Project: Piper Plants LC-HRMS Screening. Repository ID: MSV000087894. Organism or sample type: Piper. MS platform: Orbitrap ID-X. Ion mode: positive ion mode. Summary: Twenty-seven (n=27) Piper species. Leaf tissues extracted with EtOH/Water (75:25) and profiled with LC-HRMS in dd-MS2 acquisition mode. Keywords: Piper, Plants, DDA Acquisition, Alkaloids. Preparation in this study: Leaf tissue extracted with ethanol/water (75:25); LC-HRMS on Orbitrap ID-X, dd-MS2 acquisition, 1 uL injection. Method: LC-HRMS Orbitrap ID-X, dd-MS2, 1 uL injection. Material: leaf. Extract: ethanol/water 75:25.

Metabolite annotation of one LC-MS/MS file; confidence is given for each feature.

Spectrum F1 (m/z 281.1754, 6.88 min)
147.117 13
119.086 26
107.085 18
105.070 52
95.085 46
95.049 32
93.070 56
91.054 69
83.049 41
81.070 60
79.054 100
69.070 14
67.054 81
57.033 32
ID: Composition C16H25O4+; not identified further.

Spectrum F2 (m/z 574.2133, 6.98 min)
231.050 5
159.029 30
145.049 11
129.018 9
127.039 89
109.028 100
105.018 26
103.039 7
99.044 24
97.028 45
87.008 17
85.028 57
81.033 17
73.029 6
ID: C25H36NO14+; most likely C25H32O14 as [M+NH4]+. No structure assigned.

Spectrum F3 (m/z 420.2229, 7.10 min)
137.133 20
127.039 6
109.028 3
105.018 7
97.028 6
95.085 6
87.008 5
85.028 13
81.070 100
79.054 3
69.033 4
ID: C19H34NO9+; most likely C19H30O9 as [M+NH4]+. No structure assigned.
Structure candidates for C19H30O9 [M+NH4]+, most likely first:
  C=CC(C)(CCC=C(C)C)OC1OC(COC(=O)CC(=O)O)C(O)C(O)C1O 0.44
  CC(C)=CCCC(C)=CCOC1OC(COC(=O)CC(=O)O)C(O)C(O)C1O 0.33
  not listed 0.23

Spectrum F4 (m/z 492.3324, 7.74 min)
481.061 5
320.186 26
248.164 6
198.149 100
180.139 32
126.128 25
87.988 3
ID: Best ion formula, uncertain: C28H46NO6+.

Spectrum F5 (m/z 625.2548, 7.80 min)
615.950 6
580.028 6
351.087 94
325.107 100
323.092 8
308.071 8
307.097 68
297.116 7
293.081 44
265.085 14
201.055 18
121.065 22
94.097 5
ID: [M+H]+ of C36H36N2O8: Grossamide or its isomer, COc1cc(C2Oc3c(OC)cc(C=CC(=O)NCCc4ccc(O)cc4)cc3C2C(=O)NCCc2ccc(O)cc2)ccc1O, or an isomer much like it. Likely class: 2-arylbenzofuran flavonoids.
Structure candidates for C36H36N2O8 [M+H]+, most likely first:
  Grossamide or its isomer, COc1cc(C2Oc3c(OC)cc(C=CC(=O)NCCc4ccc(O)cc4)cc3C2C(=O)NCCc2ccc(O)cc2)ccc1O 0.50
  COc1cc(C=C(Oc2ccc(C=CC(=O)NCCc3ccc(O)cc3)cc2OC)C(=O)NCCc2ccc(O)cc2)ccc1O 0.03
  not listed 0.47

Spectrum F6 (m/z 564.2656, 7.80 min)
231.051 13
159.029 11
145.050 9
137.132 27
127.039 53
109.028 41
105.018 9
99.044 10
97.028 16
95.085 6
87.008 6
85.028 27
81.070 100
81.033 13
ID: C25H42NO13+; most likely C25H38O13 as [M+NH4]+. No structure assigned.

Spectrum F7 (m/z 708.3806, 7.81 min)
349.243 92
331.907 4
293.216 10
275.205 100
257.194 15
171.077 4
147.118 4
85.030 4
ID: No annotation.

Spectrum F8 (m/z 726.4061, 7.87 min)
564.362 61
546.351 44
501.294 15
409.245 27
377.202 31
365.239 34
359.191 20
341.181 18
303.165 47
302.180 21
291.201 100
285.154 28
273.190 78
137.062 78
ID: No annotation.
